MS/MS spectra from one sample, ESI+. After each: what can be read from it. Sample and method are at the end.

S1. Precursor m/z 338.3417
83.0848 / 90 (C6H11+)
93.0689 / 64 (C7H9+)
95.0845 / 69 (C7H11+)
97.1005 / 83 (C7H13+)
100.0746 / 73 (C5H10NO+)
121.1001 / 81 (C9H13+)
135.1151 / 98 (C10H15+)
149.1309 / 61 (C11H17+)
303.3029 / 68 (C22H39+ loss of H2O + NH3)
338.3412 / 100 (C22H44NO+ precursor)
Annotation?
Composition C22H44NO+; not identified further. Likely class: Fatty Acyls. RT 550 s.

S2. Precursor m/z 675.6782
97.1003 / 7 (C7H13+)
111.0798 / 7 (C7H11O+)
123.1157 / 9 (C9H15+)
135.1152 / 7 (C10H15+)
156.1377 / 7 (C9H18NO+)
303.3024 / 15 (C22H39+)
321.3138 / 25 (C22H41O+)
322.3200 / 7
338.3420 / 100 (C22H44NO+)
339.3421 / 20
What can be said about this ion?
Composition C44H87N2O2+; not identified further. Likely class: Fatty Acyls. RT 552 s.

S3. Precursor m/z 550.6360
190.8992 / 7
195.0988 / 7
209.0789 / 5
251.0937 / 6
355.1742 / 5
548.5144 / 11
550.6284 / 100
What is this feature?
No confident match or formula. RT 593 s.

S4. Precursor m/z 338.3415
83.0845 / 100 (C6H11+)
95.0845 / 55 (C7H11+)
97.0993 / 79 (C7H13+)
107.0838 / 51 (C8H11+)
111.1153 / 59 (C8H15+)
114.0905 / 55 (C6H12NO+)
121.1000 / 59 (C9H13+)
135.1167 / 68 (C10H15+)
149.1306 / 48 (C11H17+)
338.3407 / 54 (C22H44NO+ precursor)
Identity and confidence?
C22H43NO, seen as [M+H]+: FA 22:1 amide. Compound class: fatty acid amide. RT 611 s.

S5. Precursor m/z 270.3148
102.1263 / 6 (C6H16N+)
148.0856 / 5
186.2216 / 30 (C12H28N+ loss of C6H12)
270.3144 / 100 (C18H40N+ precursor)
Annotation?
Composition C18H40N+; not identified further. Likely class: Organonitrogen compounds. RT 707 s.

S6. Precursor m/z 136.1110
79.0547 / 3
93.0709 / 3
106.0633 / 16 (C7H8N+ loss of C2H6)
120.0790 / 24 (C8H10N+ loss of CH4)
121.0874 / 100 (C8H11N+•)
122.0914 / 7
134.0934 / 8
136.1109 / 41 (C9H14N+ precursor)
Which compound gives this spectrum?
Composition C9H14N+; not identified further. RT 727 s.

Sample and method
Organism: Mus musculus
Instrument: maXis
Genotype: TH-Cre
Treatment: activating DREADD virus with C21
Material: feces
Time: before C21
Tags: mouse, enteric nervous system
